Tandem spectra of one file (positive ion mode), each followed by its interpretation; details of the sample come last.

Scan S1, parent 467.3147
(467.3148, 442) C30H43O4+ (precursor)
(449.3044, 456) C30H41O3+ loss of H2O
(431.2935, 246)
(421.3094, 276) C29H41O2+ loss of CH2O2
(403.2997, 313) C29H39O+ loss of CH2O2 + H2O
(237.1634, 262) C18H21+
(229.1589, 253) C16H21O+
(217.1583, 193) C15H21O+
(215.1429, 225) C15H19O+
(213.1633, 389) C16H21+
(211.1478, 262) C16H19+
(203.1429, 534) C14H19O+
(201.1635, 934) C15H21+
(199.1479, 464) C15H19+
(197.1319, 222) C15H17+
(189.1635, 192) C14H21+
(187.1479, 999) C14H19+
(185.1324, 448) C14H17+
(175.1480, 477) C13H19+
(173.1323, 483) C13H17+
(171.1165, 335) C13H15+
(163.1483, 182) C12H19+
(161.1322, 320) C12H17+
(159.1167, 582) C12H15+
(157.1011, 398) C12H13+
(147.1166, 276) C11H15+
(145.1010, 759) C11H13+
(133.1011, 436) C10H13+
(131.0856, 329) C10H11+
(121.1013, 318) C9H13+
(119.0857, 741) C9H11+
(109.1014, 254)
(107.0858, 386) C8H11+
(105.0701, 373)
(95.0859, 530)
(93.0703, 192)
-> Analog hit: Dysolenticin B | CC(C)=CC1C=C(C2CCC3(C)C4=CCC5C(C)(C)C(=O)CCC5(C)C4CCC23C)C(=O)O1 | [M+H]+ | delta +15.9949 | +O. That gives C30H42O4 ([M+H]+). The link is tentative. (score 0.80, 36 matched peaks). Retention 226 s.

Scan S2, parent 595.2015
(417.1540, 119) C22H25O8+ loss of C6H10O6
(415.1381, 242) C22H23O8+ loss of C6H12O6
(403.1382, 131) C21H23O8+ loss of C7H12O6
(387.1432, 471) C21H23O7+
(249.0748, 55)
(233.0805, 249) C13H13O4+
(221.0805, 185) C12H13O4+
(205.0856, 94) C12H13O3+
(201.0544, 158) C12H9O3+
(193.0858, 64) C11H13O3+
(181.0493, 572) C9H9O4+
(173.0595, 94) C11H9O2+
(167.0701, 999) C9H11O3+
(161.0597, 44) C10H9O2+
(145.0646, 67) C10H9O+
(133.0646, 23)
(124.0520, 31)
(117.0700, 26)
(107.0494, 234) C7H7O+
(97.0288, 25)
(85.0289, 63) C4H5O2+
(79.0548, 42) C6H7+
-> Composition C28H35O14+; not identified further. Retention 185 s.

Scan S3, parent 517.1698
(339.1224, 113) C20H19O5+ loss of C6H10O6
(327.1222, 123) C19H19O5+ loss of C7H10O6
(323.1272, 90) C20H19O4+ loss of C6H10O7
(321.1116, 472) C20H17O4+ loss of C6H12O7
(309.1115, 105)
(307.0959, 325) C19H15O4+
(306.0880, 65)
(291.1006, 105)
(290.0949, 33)
(289.0854, 338) C19H13O3+
(279.1007, 69)
(277.0857, 84) C18H13O3+
(275.0698, 35)
(274.0624, 38)
(261.0907, 116) C18H13O2+
(259.0749, 43) C18H11O2+
(257.0594, 39)
(249.0909, 48) C17H13O2+
(247.0751, 74) C17H11O2+
(232.0704, 49)
(219.0804, 40) C16H11O+
(217.0856, 140) C13H13O3+
(215.0696, 56) C13H11O3+
(203.0700, 33)
(199.0750, 31)
(191.0700, 95) C11H11O3+
(187.0757, 34)
(185.0595, 36)
(175.0753, 48) C11H11O2+
(165.0544, 46) C9H9O3+
(163.0752, 113) C10H11O2+
(161.0596, 129) C10H9O2+
(137.0596, 999) C8H9O2+
(131.0491, 44) C9H7O+
(97.0288, 246) C5H5O2+
(85.0289, 33)
-> Composition C26H29O11+; not identified further. Retention 232 s.

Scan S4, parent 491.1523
(491.1509, 349) C22H28NaO11+ (precursor)
(360.0639, 21)
(267.0828, 28)
(266.0749, 154)
(211.1119, 27)
(205.0469, 999) C9H10NaO4+
(177.0533, 27)
-> C22H28NaO11+; most likely C22H28O11 as [M+Na]+. No structure assigned. Retention 188 s.
Ranked candidates for C22H28O11 [M+Na]+: COc1cc(C(=O)C(CO)Oc2c(OC)cc(C(O)C(O)CO)cc2OC)cc(OC)c1O (in silico) 19% | not listed 81%

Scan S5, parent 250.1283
(250.1282, 472) C10H20NO6+ (precursor)
(240.9669, 58)
(232.1174, 147) C10H18NO5+ loss of H2O
(232.0808, 30)
(218.1025, 24)
(208.9764, 48)
(204.0864, 149) C8H14NO5+ loss of C2H6O
(200.0917, 62) C9H14NO4+ loss of CH6O2
(199.9400, 50)
(190.1073, 207) C8H16NO4+ loss of C2H4O2
(190.0709, 67) C7H12NO5+ loss of C3H8O
(176.0916, 999) C7H14NO4+ loss of C3H6O2
(172.0966, 84) C8H14NO3+ loss of C2H6O3
(160.0601, 41) C6H10NO4+ loss of C4H10O2
(158.0811, 956) C7H12NO3+ loss of C3H8O3
(148.9770, 32)
(146.9616, 37)
(144.9579, 26)
(144.0654, 94) C6H10NO3+ loss of C4H10O3
(140.0706, 23)
(134.0812, 30)
(132.0657, 26)
(130.9664, 74)
(130.0863, 167) C6H12NO2+ loss of C4H8O4
(128.9509, 175)
(118.0500, 58) C4H8NO3+ loss of C6H12O3
(116.0708, 606) C5H10NO2+ loss of C5H10O4
(113.9640, 77)
(102.0552, 26)
(99.0444, 157) C5H7O2+ loss of C5H13NO4
(98.0604, 179) C5H8NO+ loss of C5H12O5
(96.0449, 22)
(88.9688, 42)
(88.0762, 107) C4H10NO+ loss of C6H10O5
(85.0526, 30)
(85.0290, 44) C4H5O2+ loss of C6H15NO4
-> C10H20NO6+; most likely C10H19NO6 as [M+H]+. No structure assigned. Retention 54 s.

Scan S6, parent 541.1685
(541.1667, 999) C26H30NaO11+ (precursor)
(467.1660, 9)
(425.1546, 11)
(395.2043, 25)
(385.1634, 31) C20H26NaO6+ loss of C6H4O5
(361.0892, 124) C16H18NaO8+ loss of C10H12O3
(345.0936, 22)
(331.0971, 6)
(319.0793, 7) C14H16NaO7+
(317.1008, 12) C15H18NaO6+
(299.0893, 5)
(289.0678, 17) C13H14NaO6+
(271.9629, 5)
(263.1006, 18)
(259.0576, 29) C12H12NaO5+
(231.1371, 7)
(230.0560, 5)
(229.0822, 5)
(220.1053, 6)
(217.0469, 140) C10H10NaO4+
(213.1273, 9) C15H17O+
(173.0575, 56) C9H10NaO2+
(172.0497, 21) C9H9NaO2+•
(169.0474, 11) C6H10NaO4+
(151.0379, 6)
(104.9927, 16)
-> C26H30NaO11+; most likely C26H30O11 as [M+Na]+. No structure assigned. Retention 206 s.

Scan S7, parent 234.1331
(234.1330, 308) C10H20NO5+ (precursor)
(216.1226, 22)
(216.0863, 26)
(210.9507, 71)
(192.9388, 22)
(188.1279, 999) C9H18NO3+ loss of CH2O2
(174.9906, 35)
(174.1122, 301) C8H16NO3+ loss of C2H4O2
(170.1174, 233) C9H16NO2+ loss of CH2O2 + H2O
(168.9900, 22)
(160.0966, 53) C7H14NO3+ loss of C3H6O2
(156.1022, 49) C8H14NO2+ loss of C2H6O3
(128.1070, 206) C7H14NO+ loss of C3H6O4
(118.0500, 44) C4H8NO3+ loss of C6H12O2
(116.0707, 97) C5H10NO2+ loss of C5H10O3
(114.0914, 89) C6H12NO+ loss of C4H8O4
(114.0552, 41) C5H8NO2+ loss of C5H12O3
(102.0553, 51) C4H8NO2+ loss of C6H12O3
(86.0968, 50) C5H12N+ loss of C5H8O5
(85.0286, 25)
(84.9604, 35)
(84.0449, 54) C4H6NO+ loss of C6H14O4
-> C10H20NO5+; most likely C10H19NO5 as [M+H]+. No structure assigned. Retention 57 s.
Ranked candidates for C10H19NO5 [M+H]+: CC(C)CC(NC(C(=O)O)C(C)O)C(=O)O 26% | O=C(O)CCC(NCCCCCO)C(=O)O (in silico) 5% | CCC(C)C(NC(C(=O)O)C(C)O)C(=O)O (in silico) 3% | not listed 66%

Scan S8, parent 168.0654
(168.0653, 820) C8H10NO3+ (precursor)
(150.0548, 223) C8H8NO2+ loss of H2O
(140.0705, 30)
(127.0390, 999) C6H7O3+ loss of C2H3N
(126.0549, 199) C6H8NO2+ loss of C2H2O
(122.0601, 152) C7H8NO+ loss of CH2O2
(109.0286, 480) C6H5O2+ loss of C2H5NO
(108.0447, 51) C6H6NO+ loss of C2H4O2
(100.0395, 25)
(99.0444, 227) C5H7O2+ loss of C3H3NO
(98.0604, 93) C5H8NO+ loss of C3H2O2
(97.9916, 29)
(97.0286, 24)
(94.0655, 24)
(85.0289, 119) C4H5O2+ loss of C4H5NO
(84.9601, 83)
(84.0449, 41) C4H6NO+ loss of C4H4O2
(83.0496, 43) C5H7O+ loss of C3H3NO2
(82.0656, 47) C5H8N+ loss of C3H2O3
(81.0340, 296) C5H5O+ loss of C3H5NO2
(80.0499, 42) C5H6N+ loss of C3H4O3
-> Composition C8H10NO3+; not identified further. Retention 52 s.

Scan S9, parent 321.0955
(321.0946, 61) C16H17O7+ (precursor)
(199.0364, 21)
(195.0651, 999) C10H11O4+ loss of C6H6O3
(177.0544, 109) C10H9O3+ loss of C6H8O4
(133.0648, 277) C9H9O+ loss of C7H8O6
(109.0286, 75) C6H5O2+
(105.0701, 89) C8H9+
(103.0544, 21)
(79.0548, 36)
-> Composition C16H17O7+; not identified further. Retention 198 s.
Ranked candidates for C16H20O9 [M+H-2H2O]+: Gentiopicroside, C=CC1C2=CCOC(=O)C2=COC1OC1OC(CO)C(O)C(O)C1O 30% | not listed 70%

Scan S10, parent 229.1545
(229.1542, 100) C11H21N2O3+ (precursor)
(133.0283, 20)
(130.9663, 22)
(116.0708, 999) C5H10NO2+ loss of C6H11NO
(86.0969, 460) C5H12N+ loss of C6H9NO3
-> C11H21N2O3+; most likely C11H20N2O3 as [M+H]+. No structure assigned. Retention 109 s.
Ranked candidates for C11H20N2O3 [M+H]+: Leucylproline, CC(C)CC(N)C(=O)N1CCCC1C(=O)O 13% | H-Ile-Pro-OH, CCC(C)C(N)C(=O)N1CCCC1C(=O)O 11% | not listed 76%

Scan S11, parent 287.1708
(287.1708, 999) C12H23N4O4+ (precursor)
(270.1437, 80)
(242.1494, 54) C11H20N3O3+ loss of CH3NO
(235.9135, 19)
(228.1228, 572) C11H18NO4+ loss of CH5N3
(196.1077, 48) C9H14N3O2+ loss of C3H9NO2
(189.1347, 66) C7H17N4O2+ loss of C5H6O2
(166.9628, 19)
(160.9537, 19)
(154.0858, 37) C8H12NO2+ loss of C4H11N3O2
(126.0733, 17)
(114.1027, 616) C5H12N3+ loss of C7H11NO4
(99.0444, 57) C5H7O2+ loss of C7H16N4O2
(97.0763, 112) C5H9N2+ loss of C7H14N2O4
(84.0811, 70) C5H10N+
-> Ion formula probably C12H23N4O4+. Retention 68 s.

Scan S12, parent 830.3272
(227.0911, 30)
(209.0806, 999) C11H13O4+
(195.0650, 101) C10H11O4+
(191.0701, 38)
(177.0544, 155) C10H9O3+
(149.0596, 41) C9H9O2+
-> C34H56NO22+; most likely C17H26O11 as [2M+NH4]+. No structure assigned. This ion alone may not settle the call. Retention 170 s.

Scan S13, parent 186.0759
(186.0759, 999) C8H12NO4+ (precursor)
(168.0654, 73) C8H10NO3+ loss of H2O
(158.0811, 39) C7H12NO3+ loss of CO
(157.0733, 16)
(156.0652, 29) C7H10NO3+ loss of CH2O
(150.0550, 17) C8H8NO2+ loss of 2 H2O
(144.9921, 23)
(144.0654, 250) C6H10NO3+ loss of C2H2O
(142.0864, 41) C7H12NO2+ loss of CO2
(140.0703, 71) C7H10NO2+ loss of CH2O2
(133.9644, 15)
(128.9511, 20)
(128.0343, 16) C5H6NO3+ loss of C3H6O
(126.0550, 124) C6H8NO2+ loss of C2H4O2
(116.9975, 20)
(116.9619, 17)
(116.0707, 22) C5H10NO2+ loss of C3H2O2
(115.9542, 20)
(114.0552, 17) C5H8NO2+ loss of C3H4O2
(112.0760, 38) C6H10NO+ loss of C2H2O3
(102.9706, 20)
(102.0553, 57) C4H8NO2+ loss of C4H4O2
(101.0475, 15)
(100.9673, 29)
(100.0397, 68) C4H6NO2+ loss of C4H6O2
(99.0444, 39) C5H7O2+ loss of C3H5NO2
(98.9871, 32)
(98.0603, 29) C5H8NO+ loss of C3H4O3
(97.0286, 19) C5H5O2+ loss of C3H7NO2
(94.0655, 27) C6H8N+ loss of C2H4O4
(88.0397, 58) C3H6NO2+ loss of C5H6O2
(85.9637, 21)
(85.0289, 82) C4H5O2+ loss of C4H7NO2
(84.9602, 145)
(84.0449, 21) C4H6NO+ loss of C4H6O3
(81.0340, 49) C5H5O+ loss of C3H7NO3
-> Composition C8H12NO4+; not identified further. May be an in-source fragment. Retention 61 s.

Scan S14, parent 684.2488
(339.1071, 130) C16H19O8+
(323.1266, 31)
(265.1075, 31)
(235.0958, 23)
(217.0860, 39)
(205.0857, 129) C12H13O3+
(183.0650, 164) C9H11O4+
(177.0544, 999) C10H9O3+
(173.0594, 68) C11H9O2+
(167.0700, 49) C9H11O3+
(165.0547, 57) C9H9O3+
(153.0545, 26)
(145.0283, 135) C9H5O2+
(133.0286, 43) C8H5O2+
(129.0546, 41) C6H9O3+
(127.0391, 28)
(97.0291, 24)
(85.0289, 136) C4H5O2+
-> C31H42NO16+; most likely C31H38O16 as [M+NH4]+. No structure assigned. Retention 217 s.

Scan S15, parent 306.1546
(306.1546, 94) C13H24NO7+ (precursor)
(265.0820, 90)
(260.1492, 999) C12H22NO5+ loss of CH2O2
(246.1345, 191) C11H20NO5+ loss of C2H4O2
(232.1174, 226) C10H18NO5+ loss of C3H6O2
(230.1248, 50)
(188.0916, 790) C8H14NO4+ loss of C5H10O3
(186.1124, 410) C9H16NO3+ loss of C4H8O4
(158.1179, 127) C8H16NO2+ loss of C5H8O5
(156.0655, 210) C7H10NO3+ loss of C6H14O4
(146.0810, 245) C6H12NO3+ loss of C7H12O4
(144.1021, 480) C7H14NO2+ loss of C6H10O5
(128.0708, 225) C6H10NO2+ loss of C7H14O5
(99.0446, 173) C5H7O2+
(98.0605, 174) C5H8NO+
(96.0449, 173) C5H6NO+
(91.9465, 77)
(85.0291, 116) C4H5O2+
(84.0813, 135) C5H10N+
(83.9506, 44)
-> C13H24NO7+; most likely C13H23NO7 as [M+H]+. No structure assigned. Retention 234 s.

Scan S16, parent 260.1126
(260.1125, 363) C11H18NO6+ (precursor)
(242.1017, 66) C11H16NO5+ loss of H2O
(232.1176, 999) C10H18NO5+ loss of CO
(186.0759, 737) C8H12NO4+ loss of C3H6O2
(158.0810, 212) C7H12NO3+ loss of C4H6O3
(146.0810, 178) C6H12NO3+ loss of C5H6O3
(142.0498, 23)
(130.0864, 31)
(124.0757, 20)
(117.0548, 125) C5H9O3+ loss of C6H9NO3
(114.0551, 124) C5H8NO2+ loss of C6H10O4
(100.0397, 39)
(99.0444, 74) C5H7O2+ loss of C6H11NO4
(98.0604, 41) C5H8NO+ loss of C6H10O5
(96.0447, 33)
(87.0445, 433) C4H7O2+ loss of C7H11NO4
(85.0289, 33)
-> Composition C11H18NO6+; not identified further. Retention 167 s.

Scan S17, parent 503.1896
(423.0707, 23)
(323.1272, 153) C20H19O4+ loss of C6H12O6
(311.1270, 205)
(292.1090, 40)
(291.1007, 130)
(279.1014, 171) C18H15O3+
(263.1060, 60)
(259.0750, 49) C18H11O2+
(251.1066, 170) C17H15O2+
(248.0827, 22)
(247.0765, 48) C17H11O2+
(232.1414, 112)
(231.1372, 68)
(231.0797, 59)
(230.1257, 37)
(229.1221, 28)
(219.0804, 55) C16H11O+
(214.1308, 43)
(213.1275, 42) C15H17O+
(201.1643, 25)
(199.0753, 118) C13H11O2+
(187.0754, 86) C12H11O2+
(175.0752, 604) C11H11O2+
(163.0754, 126) C10H11O2+
(161.0594, 149) C10H9O2+
(159.1168, 25)
(147.0806, 44) C10H11O+
(137.0596, 999) C8H9O2+
(131.0491, 56) C9H7O+
(127.0393, 39)
(122.0364, 25)
(119.0856, 41) C9H11+
(109.0287, 32)
(105.0703, 26)
(97.0290, 39)
(85.0289, 137) C4H5O2+
-> Composition C26H31O10+; not identified further. Retention 211 s.

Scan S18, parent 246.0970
(246.0964, 63) C10H16NO6+ (precursor)
(218.1021, 999) C9H16NO5+ loss of CO
(200.0912, 53) C9H14NO4+ loss of CH2O2
(181.0491, 21)
(174.0759, 127) C7H12NO4+ loss of C3H4O2
(172.0964, 103) C8H14NO3+ loss of C2H2O3
(172.0602, 300) C7H10NO4+ loss of C3H6O2
(160.0967, 159) C7H14NO3+ loss of C3H2O3
(146.0810, 304) C6H12NO3+ loss of C4H4O3
(144.0654, 440) C6H10NO3+ loss of C4H6O3
(128.0709, 39)
(117.0547, 130) C5H9O3+ loss of C5H7NO3
(116.0708, 206) C5H10NO2+ loss of C5H6O4
(114.0550, 82) C5H8NO2+ loss of C5H8O4
(102.0552, 38)
(99.0444, 46) C5H7O2+ loss of C5H9NO4
(96.0447, 21)
(88.0761, 31)
(85.0289, 66) C4H5O2+ loss of C6H11NO4
(84.0449, 20)
-> Ion formula probably C10H16NO6+. Retention 176 s.

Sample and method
Sample origin: Stachytarpheta cayennensis
Acquired on: Q Exactive
Sample metadata: material: plant; method: C18 reverse phase, positive mode, Q Exactive; extract: methanol-water (4:1); latitude and longitude as deposited: 21.62 N, 158.02 W
Study: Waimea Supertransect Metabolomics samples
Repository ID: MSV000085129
